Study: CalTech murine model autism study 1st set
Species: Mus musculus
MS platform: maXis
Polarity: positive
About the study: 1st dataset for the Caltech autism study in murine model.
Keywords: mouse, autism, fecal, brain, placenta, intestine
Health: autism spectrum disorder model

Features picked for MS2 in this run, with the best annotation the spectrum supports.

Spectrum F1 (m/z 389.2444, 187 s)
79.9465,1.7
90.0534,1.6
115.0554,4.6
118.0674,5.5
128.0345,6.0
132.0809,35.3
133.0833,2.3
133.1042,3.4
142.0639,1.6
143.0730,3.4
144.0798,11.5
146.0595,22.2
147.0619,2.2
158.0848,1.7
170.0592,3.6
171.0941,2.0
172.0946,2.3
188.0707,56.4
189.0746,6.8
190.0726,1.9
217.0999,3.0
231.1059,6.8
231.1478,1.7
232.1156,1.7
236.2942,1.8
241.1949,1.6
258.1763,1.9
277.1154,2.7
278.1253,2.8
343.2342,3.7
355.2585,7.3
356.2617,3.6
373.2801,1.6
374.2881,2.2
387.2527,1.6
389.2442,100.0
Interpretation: Ion C22H33N2O4+, likely [M+H]+ of C22H32N2O4; structure open. Likely class: Carboxylic acids and derivatives.
Possible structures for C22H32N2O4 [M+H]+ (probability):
- CCCCCCCCOC(=O)CCNC(Cc1c[nH]c2ccccc12)C(=O)O (in silico), p=0.09
- CCCCC(CC)COC(=O)CCNC(Cc1c[nH]c2ccccc12)C(=O)O (in silico), p=0.08
- not listed, p=0.83
Assigned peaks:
- 128.0345 = C5H6NO3+
- 132.0809 = C9H10N+
- 144.0798 = C10H10N+
- 146.0595 = C9H8NO+
- 170.0592 = C11H8NO+
- 188.0707 = C11H10NO2+
- 389.2442 = precursor

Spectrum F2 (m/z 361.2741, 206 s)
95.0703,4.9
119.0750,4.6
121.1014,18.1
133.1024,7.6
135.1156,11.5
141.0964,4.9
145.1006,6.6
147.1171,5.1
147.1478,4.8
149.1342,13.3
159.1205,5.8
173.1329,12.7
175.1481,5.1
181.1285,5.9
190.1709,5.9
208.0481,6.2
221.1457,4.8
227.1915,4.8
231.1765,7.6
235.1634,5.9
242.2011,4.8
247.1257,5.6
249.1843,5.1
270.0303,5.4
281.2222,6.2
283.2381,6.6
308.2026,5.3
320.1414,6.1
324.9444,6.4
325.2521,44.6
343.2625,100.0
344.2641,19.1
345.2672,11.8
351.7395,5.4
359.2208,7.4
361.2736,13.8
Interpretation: Ion formula C23H37O3+; adduct and structure open.
Assigned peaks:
- 121.1014 = C9H13+
- 135.1156 = C10H15+
- 145.1006 = C11H13+
- 147.1171 = C11H15+
- 173.1329 = C13H17+
- 175.1481 = C13H19+
- 249.1843 = C16H25O2+
- 325.2521 = C23H33O+ (2 H2O lost)
- 343.2625 = C23H35O2+ (H2O lost)
- 361.2736 = precursor

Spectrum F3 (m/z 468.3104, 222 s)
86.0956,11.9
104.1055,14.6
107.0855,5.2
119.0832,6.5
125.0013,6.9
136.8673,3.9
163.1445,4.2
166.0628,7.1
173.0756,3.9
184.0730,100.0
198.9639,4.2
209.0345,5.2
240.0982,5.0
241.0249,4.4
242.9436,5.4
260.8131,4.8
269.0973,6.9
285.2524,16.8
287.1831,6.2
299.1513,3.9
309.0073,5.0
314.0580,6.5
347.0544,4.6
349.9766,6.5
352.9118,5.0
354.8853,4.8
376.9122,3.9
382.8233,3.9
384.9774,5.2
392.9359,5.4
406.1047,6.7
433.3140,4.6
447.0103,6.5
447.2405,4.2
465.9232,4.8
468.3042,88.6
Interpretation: Fragments are those of a lysophosphatidylcholine. Mass fits LPC 14:0, C22H46NO7P, as [M+H]+.
Assigned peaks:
- 86.0956 = C5H12N+
- 107.0855 = C8H11+
- 166.0628 = C5H13NO3P+
- 184.0730 = C5H15NO4P+
- 209.0345 = C10H10O3P+
- 240.0982 = C8H19NO5P+
- 468.3042 = precursor

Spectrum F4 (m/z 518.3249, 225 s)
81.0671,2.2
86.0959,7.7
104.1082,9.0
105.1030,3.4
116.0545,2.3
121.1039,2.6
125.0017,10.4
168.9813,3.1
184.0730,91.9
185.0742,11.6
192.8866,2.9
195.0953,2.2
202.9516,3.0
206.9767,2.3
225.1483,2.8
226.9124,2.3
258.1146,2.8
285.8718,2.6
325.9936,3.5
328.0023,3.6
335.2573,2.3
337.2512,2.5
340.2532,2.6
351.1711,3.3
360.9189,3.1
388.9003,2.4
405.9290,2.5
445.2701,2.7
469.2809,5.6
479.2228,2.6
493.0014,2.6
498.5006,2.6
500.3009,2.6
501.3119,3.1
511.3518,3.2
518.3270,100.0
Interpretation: Lipid: LPC 18:3 (C26H48NO7P, [M+H]+).
Assigned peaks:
- 86.0959 = C5H12N+
- 184.0730 = C5H15NO4P+
- 518.3270 = precursor

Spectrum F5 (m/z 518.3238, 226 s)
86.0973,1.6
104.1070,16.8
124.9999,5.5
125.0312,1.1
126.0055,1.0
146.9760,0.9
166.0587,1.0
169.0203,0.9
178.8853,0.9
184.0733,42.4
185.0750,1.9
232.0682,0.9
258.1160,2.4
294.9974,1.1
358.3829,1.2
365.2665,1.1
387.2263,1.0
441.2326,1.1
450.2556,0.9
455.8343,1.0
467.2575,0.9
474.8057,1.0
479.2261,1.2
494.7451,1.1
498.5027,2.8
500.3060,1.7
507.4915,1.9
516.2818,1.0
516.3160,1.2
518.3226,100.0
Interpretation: lysophosphatidylcholine; LPC 18:3; C26H48NO7P; [M+H]+.
Assigned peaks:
- 104.1070 = C5H14NO+
- 124.9999 = C2H6O4P+
- 184.0733 = C5H15NO4P+
- 518.3226 = precursor

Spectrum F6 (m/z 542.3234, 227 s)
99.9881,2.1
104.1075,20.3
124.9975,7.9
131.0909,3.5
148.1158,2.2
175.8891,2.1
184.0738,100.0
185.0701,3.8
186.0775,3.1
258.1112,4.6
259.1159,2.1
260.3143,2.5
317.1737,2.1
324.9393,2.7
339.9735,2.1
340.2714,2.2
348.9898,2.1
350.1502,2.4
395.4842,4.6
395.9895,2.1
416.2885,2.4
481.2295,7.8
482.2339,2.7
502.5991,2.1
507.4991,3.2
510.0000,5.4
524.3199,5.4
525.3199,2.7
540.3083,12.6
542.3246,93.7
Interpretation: [M+H]+ of LPC 20:5, C28H48NO7P (rule-based lipid annotation).
Assigned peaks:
- 104.1075 = C5H14NO+
- 184.0738 = C5H15NO4P+
- 542.3246 = precursor

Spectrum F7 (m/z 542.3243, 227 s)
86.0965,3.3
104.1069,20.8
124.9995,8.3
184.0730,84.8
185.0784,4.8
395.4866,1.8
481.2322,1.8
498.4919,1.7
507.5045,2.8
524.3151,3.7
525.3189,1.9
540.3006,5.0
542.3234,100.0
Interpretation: Lipid: LPC 20:5 (C28H48NO7P, [M+H]+).
Assigned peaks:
- 104.1069 = C5H14NO+
- 124.9995 = C2H6O4P+
- 184.0730 = C5H15NO4P+
- 524.3151 = C28H47NO6P+ (H2O lost)
- 542.3234 = precursor

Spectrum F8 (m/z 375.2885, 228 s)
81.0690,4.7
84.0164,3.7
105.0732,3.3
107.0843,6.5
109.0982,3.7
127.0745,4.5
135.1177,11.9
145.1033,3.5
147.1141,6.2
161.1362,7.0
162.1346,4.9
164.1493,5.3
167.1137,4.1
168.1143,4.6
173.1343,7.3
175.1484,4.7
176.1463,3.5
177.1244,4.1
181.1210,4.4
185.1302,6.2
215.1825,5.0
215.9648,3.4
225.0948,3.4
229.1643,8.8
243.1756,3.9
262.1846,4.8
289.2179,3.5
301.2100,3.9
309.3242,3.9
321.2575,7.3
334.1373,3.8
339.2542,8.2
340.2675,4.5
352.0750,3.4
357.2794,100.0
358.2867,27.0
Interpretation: Ion formula C24H39O3+; adduct and structure open.
Assigned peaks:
- 81.0690 = C6H9+
- 107.0843 = C8H11+
- 127.0745 = C7H11O2+
- 135.1177 = C10H15+
- 175.1484 = C13H19+
- 181.1210 = C11H17O2+
- 321.2575 = C24H33+ (3 H2O lost)
- 357.2794 = C24H37O2+ (H2O lost)
- 358.2867 = C24H38O2+•

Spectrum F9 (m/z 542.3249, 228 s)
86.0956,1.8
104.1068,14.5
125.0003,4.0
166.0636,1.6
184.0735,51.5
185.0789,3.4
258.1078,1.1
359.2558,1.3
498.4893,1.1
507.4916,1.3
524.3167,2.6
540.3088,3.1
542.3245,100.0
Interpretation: Fragments are those of a lysophosphatidylcholine. Mass fits LPC 20:5, C28H48NO7P, as [M+H]+.
Assigned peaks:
- 104.1068 = C5H14NO+
- 125.0003 = C2H6O4P+
- 184.0735 = C5H15NO4P+
- 542.3245 = precursor

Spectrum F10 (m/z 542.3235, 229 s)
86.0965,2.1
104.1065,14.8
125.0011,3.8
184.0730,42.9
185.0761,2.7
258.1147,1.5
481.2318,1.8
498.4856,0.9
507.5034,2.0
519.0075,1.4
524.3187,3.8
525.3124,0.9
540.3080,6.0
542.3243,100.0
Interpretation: lysophosphatidylcholine; LPC 20:5; C28H48NO7P; [M+H]+.
Assigned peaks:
- 86.0965 = C5H12N+
- 104.1065 = C5H14NO+
- 184.0730 = C5H15NO4P+
- 542.3243 = precursor

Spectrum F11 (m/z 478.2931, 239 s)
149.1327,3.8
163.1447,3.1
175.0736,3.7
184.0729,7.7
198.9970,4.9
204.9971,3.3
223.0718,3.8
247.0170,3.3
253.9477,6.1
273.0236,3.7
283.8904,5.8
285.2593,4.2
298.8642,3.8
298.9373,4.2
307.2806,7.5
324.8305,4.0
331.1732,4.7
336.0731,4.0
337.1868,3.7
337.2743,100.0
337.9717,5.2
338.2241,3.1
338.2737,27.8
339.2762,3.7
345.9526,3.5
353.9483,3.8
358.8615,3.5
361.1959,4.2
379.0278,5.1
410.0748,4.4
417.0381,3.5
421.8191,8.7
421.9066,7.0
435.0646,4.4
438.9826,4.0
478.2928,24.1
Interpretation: Ion formula C23H45NO7P+; adduct and structure open. Likely class: Glycerophospholipids.
Assigned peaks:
- 184.0729 = C5H15NO4P+
- 285.2593 = C21H33+
- 337.2743 = C21H37O3+
- 478.2928 = precursor

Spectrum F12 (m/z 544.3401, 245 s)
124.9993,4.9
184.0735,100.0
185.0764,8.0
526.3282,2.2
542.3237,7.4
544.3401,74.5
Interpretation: Ion C28H51NO7P+, likely [M+H]+ of C28H50NO7P; structure open. Likely class: Glycerophospholipids.
Assigned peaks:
- 124.9993 = C2H6O4P+
- 184.0735 = C5H15NO4P+
- 544.3401 = precursor

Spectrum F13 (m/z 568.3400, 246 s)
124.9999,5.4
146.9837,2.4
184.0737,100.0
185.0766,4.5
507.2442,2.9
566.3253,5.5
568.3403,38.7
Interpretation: Ion formula C30H51NO7P+; adduct and structure open. Likely class: Glycerophospholipids.
Assigned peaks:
- 124.9999 = C2H6O4P+
- 184.0737 = C5H15NO4P+
- 568.3403 = precursor

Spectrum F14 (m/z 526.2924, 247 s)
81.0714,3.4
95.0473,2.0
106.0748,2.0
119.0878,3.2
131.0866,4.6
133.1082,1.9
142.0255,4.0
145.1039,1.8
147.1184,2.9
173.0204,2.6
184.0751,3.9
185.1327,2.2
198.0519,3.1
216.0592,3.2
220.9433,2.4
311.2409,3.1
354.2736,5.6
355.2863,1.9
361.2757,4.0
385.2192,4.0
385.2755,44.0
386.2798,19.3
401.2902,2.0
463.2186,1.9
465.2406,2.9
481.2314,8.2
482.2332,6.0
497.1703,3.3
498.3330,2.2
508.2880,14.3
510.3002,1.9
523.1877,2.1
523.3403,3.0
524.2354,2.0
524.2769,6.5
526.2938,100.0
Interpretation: Ion formula C27H45NO7P+; adduct and structure open. Likely class: Glycerophospholipids.
Assigned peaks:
- 142.0255 = C2H9NO4P+
- 173.0204 = C3H10O6P+
- 184.0751 = C12H10NO+
- 185.1327 = C14H17+
- 198.0519 = C5H13NO5P+
- 385.2755 = C25H37O3+
- 465.2406 = C25H38O6P+ (C2H7NO lost)
- 481.2314 = C25H38O7P+ (C2H7N lost)
- 526.2938 = precursor

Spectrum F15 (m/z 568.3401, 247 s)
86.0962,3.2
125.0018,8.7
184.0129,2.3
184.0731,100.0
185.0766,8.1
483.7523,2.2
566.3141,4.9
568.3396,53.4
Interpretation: Ion formula C30H51NO7P+; adduct and structure open. Likely class: Glycerophospholipids.
Assigned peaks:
- 184.0731 = C5H15NO4P+
- 568.3396 = precursor

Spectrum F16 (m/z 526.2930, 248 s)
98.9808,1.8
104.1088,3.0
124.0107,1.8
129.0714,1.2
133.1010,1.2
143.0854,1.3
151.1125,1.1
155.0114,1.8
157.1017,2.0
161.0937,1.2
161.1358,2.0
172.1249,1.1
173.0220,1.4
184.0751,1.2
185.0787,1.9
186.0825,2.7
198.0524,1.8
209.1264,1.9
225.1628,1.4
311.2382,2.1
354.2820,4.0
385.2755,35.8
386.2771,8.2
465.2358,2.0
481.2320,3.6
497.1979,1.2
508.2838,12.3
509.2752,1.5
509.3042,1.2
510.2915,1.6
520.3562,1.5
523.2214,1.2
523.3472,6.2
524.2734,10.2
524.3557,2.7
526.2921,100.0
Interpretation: Lipid: LPE 22:6 (C27H44NO7P, [M+H]+).
Assigned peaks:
- 157.1017 = C12H13+
- 198.0524 = C5H13NO5P+
- 311.2382 = C22H31O+
- 385.2755 = C25H37O3+
- 465.2358 = C25H38O6P+ (C2H7NO lost)
- 481.2320 = C25H38O7P+ (C2H7N lost)
- 508.2838 = C27H43NO6P+ (H2O lost)
- 526.2921 = precursor

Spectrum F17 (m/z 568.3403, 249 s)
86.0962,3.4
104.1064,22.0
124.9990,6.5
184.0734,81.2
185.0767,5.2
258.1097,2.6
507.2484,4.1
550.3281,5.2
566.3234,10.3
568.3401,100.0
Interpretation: LPC 22:6, C30H50NO7P, [M+H]+; lysophosphatidylcholine by its class-specific fragments.
Assigned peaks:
- 86.0962 = C5H12N+
- 104.1064 = C5H14NO+
- 124.9990 = C2H6O4P+
- 184.0734 = C5H15NO4P+
- 550.3281 = C30H49NO6P+ (H2O lost)
- 568.3401 = precursor

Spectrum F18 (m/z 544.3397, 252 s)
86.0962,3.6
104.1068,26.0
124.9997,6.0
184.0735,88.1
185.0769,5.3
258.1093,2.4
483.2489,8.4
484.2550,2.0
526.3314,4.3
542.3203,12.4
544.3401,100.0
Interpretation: Lipid: LPC 20:4 (C28H50NO7P, [M+H]+).
Assigned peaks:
- 86.0962 = C5H12N+
- 104.1068 = C5H14NO+
- 124.9997 = C2H6O4P+
- 184.0735 = C5H15NO4P+
- 526.3314 = C28H49NO6P+ (H2O lost)
- 544.3401 = precursor
